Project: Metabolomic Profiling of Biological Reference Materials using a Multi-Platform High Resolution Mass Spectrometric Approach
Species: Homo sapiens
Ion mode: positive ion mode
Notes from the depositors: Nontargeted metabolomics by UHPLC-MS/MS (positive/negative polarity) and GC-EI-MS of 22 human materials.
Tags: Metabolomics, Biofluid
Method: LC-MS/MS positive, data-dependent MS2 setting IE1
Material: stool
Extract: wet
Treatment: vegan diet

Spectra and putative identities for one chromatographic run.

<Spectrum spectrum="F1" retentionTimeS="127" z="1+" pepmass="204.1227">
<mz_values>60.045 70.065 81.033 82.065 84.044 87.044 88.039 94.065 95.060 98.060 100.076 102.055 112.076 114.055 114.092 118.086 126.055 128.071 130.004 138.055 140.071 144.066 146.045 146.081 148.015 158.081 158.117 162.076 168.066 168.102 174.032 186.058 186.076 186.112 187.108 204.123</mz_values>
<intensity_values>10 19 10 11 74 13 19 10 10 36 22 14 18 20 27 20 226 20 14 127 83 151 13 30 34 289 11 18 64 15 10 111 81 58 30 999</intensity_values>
<ann>"" "C4H8N+" "" "" "C4H6NO+" "C4H7O2+" "C3H6NO2+" "" "" "C5H8NO+" "C5H10NO+" "C4H8NO2+" "C6H10NO+ (C3H8O3 lost)" "C5H8NO2+ (C4H10O2 lost)" "C6H12NO+ (C3H6O3 lost)" "C5H12NO2+ (C4H6O2 lost)" "C6H8NO2+ (C3H10O2 lost)" "C6H10NO2+ (C3H8O2 lost)" "" "C7H8NO2+ (C2H10O2 lost)" "C7H10NO2+ (C2H8O2 lost)" "C6H10NO3+ (C3H8O lost)" "C5H8NO4+ (C4H10 lost)" "C6H12NO3+ (C3H6O lost)" "" "C7H12NO3+ (C2H6O lost)" "" "C6H12NO4+ (C3H6 lost)" "" "C9H14NO2+ (2 H2O lost)" "" "" "" "C9H16NO3+ (H2O lost)" "" "C9H18NO4+ precursor"</ann>
</Spectrum>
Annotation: The ion is C9H18NO4+.

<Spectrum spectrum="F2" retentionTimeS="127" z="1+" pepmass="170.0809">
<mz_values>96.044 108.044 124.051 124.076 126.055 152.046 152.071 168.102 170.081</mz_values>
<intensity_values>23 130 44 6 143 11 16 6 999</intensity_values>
<ann>"C5H6NO+ (C3H6O2 lost)" "C6H6NO+ (C2H6O2 lost)" "" "C7H10NO+ (CH2O2 lost)" "C6H8NO2+ (C2H4O lost)" "" "C8H10NO2+ (H2O lost)" "" "C8H12NO3+ precursor"</ann>
</Spectrum>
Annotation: The ion is C8H12NO3+.
Candidates for C8H11NO3 [M+H]+, with the chance of each: 1-(2-hydroxyethyl)-2-(hydroxymethyl)pyridin-4-one, O=c1ccn(CCO)c(CO)c1: 10%; other: 90%

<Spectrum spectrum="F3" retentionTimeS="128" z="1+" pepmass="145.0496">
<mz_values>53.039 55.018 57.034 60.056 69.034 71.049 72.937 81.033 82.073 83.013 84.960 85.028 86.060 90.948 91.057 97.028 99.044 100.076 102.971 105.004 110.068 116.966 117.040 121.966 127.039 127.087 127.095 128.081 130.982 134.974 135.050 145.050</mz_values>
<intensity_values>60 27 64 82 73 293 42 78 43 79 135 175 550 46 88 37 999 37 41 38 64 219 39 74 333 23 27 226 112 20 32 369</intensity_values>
<ann>"C4H5+ (C2H4O4 lost)" "" "C3H5O+ (C3H4O3 lost)" "" "C4H5O+ (C2H4O3 lost)" "C4H7O+ (C2H2O3 lost)" "" "C5H5O+ (CH2O2 + H2O lost)" "" "C4H3O2+ (C2H6O2 lost)" "" "C4H5O2+ (C2H4O2 lost)" "" "" "" "" "C5H7O2+ (CH2O2 lost)" "" "" "" "" "" "" "" "C6H7O3+ (H2O lost)" "" "" "" "" "" "" "C6H9O4+ precursor"</ann>
</Spectrum>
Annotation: The ion is C6H9O4+.

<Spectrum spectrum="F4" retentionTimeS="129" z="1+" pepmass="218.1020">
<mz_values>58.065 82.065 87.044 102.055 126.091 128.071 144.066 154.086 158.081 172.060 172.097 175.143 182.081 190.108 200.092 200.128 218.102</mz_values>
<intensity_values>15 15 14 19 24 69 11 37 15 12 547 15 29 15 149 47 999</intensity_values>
<ann>"" "" "C4H7O2+" "C4H8NO2+" "C7H12NO+ (C2H4O4 lost)" "C6H10NO2+ (C3H6O3 lost)" "" "C8H12NO2+ (CH2O2 + H2O lost)" "" "" "C8H14NO3+ (CH2O2 lost)" "" "C9H12NO3+ (2 H2O lost)" "" "C9H14NO4+ (H2O lost)" "" "C9H16NO5+ precursor"</ann>
</Spectrum>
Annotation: Level 3: related to the [M+H]+ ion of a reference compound, CCC(NC(C(=O)O)C(C)O)C(=O)O, with +C (+12.0000 Da). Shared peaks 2, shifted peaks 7. Formula C9H15NO5, [M+H]+. Treat the relationship as a lead only.

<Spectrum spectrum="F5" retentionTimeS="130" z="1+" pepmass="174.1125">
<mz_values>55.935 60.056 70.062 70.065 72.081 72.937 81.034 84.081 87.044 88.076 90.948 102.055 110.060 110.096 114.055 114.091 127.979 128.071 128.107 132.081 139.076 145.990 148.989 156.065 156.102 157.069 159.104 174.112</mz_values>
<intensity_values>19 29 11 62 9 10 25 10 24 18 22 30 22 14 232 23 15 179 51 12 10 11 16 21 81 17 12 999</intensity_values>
<ann>"" "" "" "C4H8N+" "" "" "C5H5O+ (C3H11NO2 lost)" "C5H10N+ (C3H6O3 lost)" "C4H7O2+ (C4H9NO lost)" "C4H10NO+ (C4H6O2 lost)" "" "C4H8NO2+ (C4H8O lost)" "C6H8NO+ (C2H8O2 lost)" "C7H12N+ (CH2O2 + H2O lost)" "C5H8NO2+ (C3H8O lost)" "C6H12NO+ (C2H4O2 lost)" "" "C6H10NO2+ (C2H6O lost)" "C7H14NO+ (CH2O2 lost)" "" "C8H11O2+ (H2O + NH3 lost)" "" "" "" "C8H14NO2+ (H2O lost)" "" "" "C8H16NO3+ precursor"</ann>
</Spectrum>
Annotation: Ion C8H16NO3+, likely [M+H]+ of C8H15NO3; structure open.

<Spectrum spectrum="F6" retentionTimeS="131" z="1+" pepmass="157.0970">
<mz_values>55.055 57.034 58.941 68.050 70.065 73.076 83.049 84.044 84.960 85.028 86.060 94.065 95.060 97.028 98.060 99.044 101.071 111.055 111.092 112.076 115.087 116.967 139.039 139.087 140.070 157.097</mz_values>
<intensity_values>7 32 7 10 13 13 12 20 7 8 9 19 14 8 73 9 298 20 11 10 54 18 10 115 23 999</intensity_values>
<ann>"" "C3H5O+" "" "" "C4H8N+ (C3H5NO2 lost)" "C3H9N2+ (C4H4O2 lost)" "C5H7O+ (C2H6N2O lost)" "C4H6NO+ (C3H7NO lost)" "" "" "" "C6H8N+ (CH5NO2 lost)" "C5H7N2+ (C2H6O2 lost)" "" "C5H8NO+ (C2H5NO lost)" "" "C4H9N2O+ (C3H4O lost)" "C5H7N2O+ (C2H6O lost)" "" "" "C5H11N2O+ (C2H2O lost)" "" "" "C7H11N2O+ (H2O lost)" "C7H10NO2+ (NH3 lost)" "C7H13N2O2+ precursor"</ann>
</Spectrum>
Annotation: The ion is C7H13N2O2+.

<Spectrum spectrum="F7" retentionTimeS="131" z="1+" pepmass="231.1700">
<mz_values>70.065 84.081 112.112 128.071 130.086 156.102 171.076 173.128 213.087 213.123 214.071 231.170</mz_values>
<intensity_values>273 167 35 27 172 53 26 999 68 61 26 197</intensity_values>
<ann>"C4H8N+" "C5H10N+" "" "" "C6H12NO2+" "C8H14NO2+ (C3H9NO lost)" "" "C8H17N2O2+ (C3H6O lost)" "" "" "" "C11H23N2O3+ precursor"</ann>
</Spectrum>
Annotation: Ion C11H23N2O3+, likely [M+H]+ of C11H22N2O3; structure open. Class: Carboxylic acids and derivatives.
Candidates for C11H22N2O3 [M+H]+, with the chance of each: CC(=O)CC(C)NCCCCC(N)C(=O)O: 21%; CC(=O)CC(C)NC(CCCCN)C(=O)O: 20%; other: 59%

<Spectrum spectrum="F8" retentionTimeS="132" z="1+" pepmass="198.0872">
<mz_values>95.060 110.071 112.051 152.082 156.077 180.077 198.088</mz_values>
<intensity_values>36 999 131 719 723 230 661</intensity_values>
<ann>"C5H7N2+" "C5H8N3+ histidine immonium" "" "C7H10N3O+ (CH2O2 lost)" "C6H10N3O2+ (C2H2O lost)" "C8H10N3O2+ (H2O lost)" "C8H12N3O3+ precursor"</ann>
</Spectrum>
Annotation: Neutral formula C8H11N3O3 ([M+H]+); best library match N-Acetylhistidine, SMILES CC(=O)NC(Cc1cnc[nH]1)C(=O)O.

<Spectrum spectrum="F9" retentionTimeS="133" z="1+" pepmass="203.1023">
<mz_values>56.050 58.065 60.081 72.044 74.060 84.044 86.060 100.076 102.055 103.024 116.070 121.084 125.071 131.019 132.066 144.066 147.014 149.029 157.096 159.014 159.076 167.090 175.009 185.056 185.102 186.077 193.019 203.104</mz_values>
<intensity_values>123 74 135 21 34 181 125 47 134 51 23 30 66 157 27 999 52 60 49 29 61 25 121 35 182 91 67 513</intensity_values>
<ann>"C3H6N+" "C3H8N+" "C3H10N+" "" "" "C4H6NO+" "C4H8NO+" "C5H10NO+" "C4H8NO2+" "" "" "" "C6H9N2O+ (C2H6O3 lost)" "" "" "C6H10NO3+ (C2H5NO lost)" "" "" "C7H13N2O2+ (CH2O2 lost)" "" "C6H11N2O3+ (C2H4O lost)" "" "" "" "" "C8H12NO4+ (NH3 lost)" "" "C8H15N2O4+ precursor"</ann>
</Spectrum>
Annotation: Ion C8H15N2O4+, likely [M+H]+ of C8H14N2O4; structure open.

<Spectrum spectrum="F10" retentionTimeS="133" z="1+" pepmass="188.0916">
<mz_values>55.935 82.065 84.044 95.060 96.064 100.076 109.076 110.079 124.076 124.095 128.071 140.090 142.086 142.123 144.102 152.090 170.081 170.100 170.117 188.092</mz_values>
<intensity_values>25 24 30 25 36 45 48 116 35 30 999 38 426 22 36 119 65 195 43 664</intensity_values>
<ann>"" "" "" "" "" "C5H10NO+ (C3H4O3 lost)" "" "" "" "" "C6H10NO2+ (C2H4O2 lost)" "" "C7H12NO2+ (CH2O2 lost)" "" "" "" "C8H12NO3+ (H2O lost)" "" "" "C8H14NO4+ precursor"</ann>
</Spectrum>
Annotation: Ion C8H14NO4+, likely [M+H]+ of C8H13NO4; structure open.
Candidates for C8H13NO4 [M+H]+, with the chance of each: 1-(2-carboxyethyl)pyrrolidine-2-carboxylic acid, O=C(O)CCN1CCCC1C(=O)O: 30%; other: 70%

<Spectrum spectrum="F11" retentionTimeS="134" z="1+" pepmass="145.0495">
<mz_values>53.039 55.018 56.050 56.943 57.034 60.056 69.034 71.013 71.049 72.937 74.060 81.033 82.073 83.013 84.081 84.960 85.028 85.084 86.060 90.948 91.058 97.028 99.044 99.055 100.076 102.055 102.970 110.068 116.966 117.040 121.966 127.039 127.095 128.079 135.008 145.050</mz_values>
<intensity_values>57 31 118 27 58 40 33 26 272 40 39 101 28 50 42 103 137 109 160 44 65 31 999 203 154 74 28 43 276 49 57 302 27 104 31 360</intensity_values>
<ann>"C4H5+ (C2H4O4 lost)" "" "" "" "C3H5O+ (C3H4O3 lost)" "" "" "" "C4H7O+ (C2H2O3 lost)" "" "" "C5H5O+ (CH2O2 + H2O lost)" "" "C4H3O2+ (C2H6O2 lost)" "" "" "C4H5O2+ (C2H4O2 lost)" "" "" "" "" "" "C5H7O2+ (CH2O2 lost)" "" "" "" "" "" "" "" "" "C6H7O3+ (H2O lost)" "" "" "" "C6H9O4+ precursor"</ann>
</Spectrum>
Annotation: The ion is C6H9O4+.

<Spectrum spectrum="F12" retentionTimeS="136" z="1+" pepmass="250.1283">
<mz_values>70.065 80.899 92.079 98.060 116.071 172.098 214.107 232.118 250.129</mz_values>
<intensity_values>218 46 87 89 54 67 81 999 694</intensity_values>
<ann>"C4H8N+" "" "" "C5H8NO+" "C5H10NO2+" "C8H14NO3+ (C2H6O3 lost)" "C10H16NO4+ (2 H2O lost)" "C10H18NO5+ (H2O lost)" "C10H20NO6+ precursor"</ann>
</Spectrum>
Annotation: Ion C10H20NO6+, likely [M+H]+ of C10H19NO6; structure open.
Candidates for C10H19NO6 [M+H]+, with the chance of each: O=C(O)C1CCCN1CC(O)C(O)C(O)CO: 11%; O=C(OCC(O)C(O)C(O)CO)C1CCCN1 (in silico): 8%; 1-deoxy-1-(4-morpholinyl)-alpha-d-fructopyranose, OC1COC(O)(CN2CCOCC2)C(O)C1O: 5%; 6-(hydroxymethyl)-2-pyrrolidin-1-yloxane-2,3,4,5-tetrol, OCC1OC(O)(N2CCCC2)C(O)C(O)C1O: 4%; CC(=O)C=CNCC(O)C(O)C(O)C(O)CO: 3%; other: 69%

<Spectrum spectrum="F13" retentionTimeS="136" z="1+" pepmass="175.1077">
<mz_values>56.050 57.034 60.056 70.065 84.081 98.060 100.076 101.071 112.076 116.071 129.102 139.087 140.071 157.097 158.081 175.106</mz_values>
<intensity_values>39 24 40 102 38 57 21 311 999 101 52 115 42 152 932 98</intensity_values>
<ann>"" "" "" "C4H8N+" "" "C5H8NO+ (C2H7NO2 lost)" "" "C4H9N2O+ (C3H6O2 lost)" "C6H10NO+ (CH5NO2 lost)" "C5H10NO2+ (C2H5NO lost)" "C6H13N2O+ (CH2O2 lost)" "C7H11N2O+ (2 H2O lost)" "C7H10NO2+ (H2O + NH3 lost)" "C7H13N2O2+ (H2O lost)" "C7H12NO3+ (NH3 lost)" "C7H15N2O3+ precursor"</ann>
</Spectrum>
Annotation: Ion C7H15N2O3+, likely [M+H]+ of C7H14N2O3; structure open.
Candidates for C7H14N2O3 [M+H]+, with the chance of each: N-Alpha-Acetyl-Ornithine, CC(=O)NC(CCCN)C(=O)O: 20%; 4-amino-2-(propanoylamino)butanoic acid, CCC(=O)NC(CCN)C(=O)O: 15%; other: 65%

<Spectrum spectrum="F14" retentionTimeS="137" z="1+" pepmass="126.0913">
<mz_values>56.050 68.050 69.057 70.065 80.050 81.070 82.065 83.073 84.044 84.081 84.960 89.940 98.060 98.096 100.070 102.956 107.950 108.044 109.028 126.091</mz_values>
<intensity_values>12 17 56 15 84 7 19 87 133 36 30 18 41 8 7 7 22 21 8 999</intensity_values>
<ann>"C3H6N+ (C4H6O lost)" "C4H6N+ (C3H6O lost)" "" "C4H8N+ (C3H4O lost)" "C5H6N+ (C2H6O lost)" "C6H9+ (CH3NO lost)" "C5H8N+ (C2H4O lost)" "" "C4H6NO+ (C3H6 lost)" "C5H10N+ (C2H2O lost)" "" "" "C5H8NO+ (C2H4 lost)" "C6H12N+ (CO lost)" "" "" "" "" "" "C7H12NO+ precursor"</ann>
</Spectrum>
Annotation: The ion is C7H12NO+.

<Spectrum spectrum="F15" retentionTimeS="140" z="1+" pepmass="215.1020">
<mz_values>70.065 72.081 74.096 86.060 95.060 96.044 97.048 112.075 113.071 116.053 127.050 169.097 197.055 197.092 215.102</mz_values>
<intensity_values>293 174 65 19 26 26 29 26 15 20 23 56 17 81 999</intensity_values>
<ann>"C4H8N+" "C4H10N+" "C4H12N+" "C4H8NO+" "C5H7N2+" "C5H6NO+" "" "C6H10NO+" "C5H9N2O+" "" "C5H7N2O2+ (C4H8O2 lost)" "C8H13N2O2+ (CH2O2 lost)" "" "C9H13N2O3+ (H2O lost)" "C9H15N2O4+ precursor"</ann>
</Spectrum>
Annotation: The ion is C9H15N2O4+.

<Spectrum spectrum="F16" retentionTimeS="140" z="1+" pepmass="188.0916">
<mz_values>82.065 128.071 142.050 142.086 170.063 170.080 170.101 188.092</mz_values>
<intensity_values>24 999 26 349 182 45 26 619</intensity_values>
<ann>"" "C6H10NO2+ (C2H4O2 lost)" "" "C7H12NO2+ (CH2O2 lost)" "" "C8H12NO3+ (H2O lost)" "" "C8H14NO4+ precursor"</ann>
</Spectrum>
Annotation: Ion C8H14NO4+, likely [M+H]+ of C8H13NO4; structure open.
Candidates for C8H13NO4 [M+H]+, with the chance of each: 1-(2-carboxyethyl)pyrrolidine-2-carboxylic acid, O=C(O)CCN1CCCC1C(=O)O: 31%; other: 69%

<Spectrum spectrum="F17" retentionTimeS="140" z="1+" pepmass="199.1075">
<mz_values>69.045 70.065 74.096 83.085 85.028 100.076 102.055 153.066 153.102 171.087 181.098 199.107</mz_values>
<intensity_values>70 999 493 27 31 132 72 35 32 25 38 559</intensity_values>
<ann>"C3H5N2+" "C4H8N+" "C4H12N+" "" "" "C5H10NO+ (C4H5NO2 lost)" "C4H8NO2+ (C5H7NO lost)" "" "" "" "" "C9H15N2O3+ precursor"</ann>
</Spectrum>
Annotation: The ion is C9H15N2O3+.

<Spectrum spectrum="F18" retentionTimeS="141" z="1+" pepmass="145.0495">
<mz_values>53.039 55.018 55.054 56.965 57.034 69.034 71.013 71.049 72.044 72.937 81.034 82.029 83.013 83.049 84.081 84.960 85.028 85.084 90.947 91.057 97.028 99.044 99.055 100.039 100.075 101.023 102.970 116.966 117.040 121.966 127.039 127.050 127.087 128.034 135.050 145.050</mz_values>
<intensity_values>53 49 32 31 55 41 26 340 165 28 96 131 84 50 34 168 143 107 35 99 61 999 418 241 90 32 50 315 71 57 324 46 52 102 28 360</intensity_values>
<ann>"C4H5+ (C2H4O4 lost)" "C3H3O+ (C3H6O3 lost)" "" "" "C3H5O+ (C3H4O3 lost)" "C4H5O+ (C2H4O3 lost)" "" "C4H7O+ (C2H2O3 lost)" "" "" "C5H5O+ (CH2O2 + H2O lost)" "" "C4H3O2+ (C2H6O2 lost)" "C5H7O+ (CH2O3 lost)" "" "" "C4H5O2+ (C2H4O2 lost)" "" "" "" "C5H5O2+ (CH4O2 lost)" "C5H7O2+ (CH2O2 lost)" "" "" "" "" "" "" "" "" "C6H7O3+ (H2O lost)" "" "" "" "" "C6H9O4+ precursor"</ann>
</Spectrum>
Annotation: The ion is C6H9O4+.
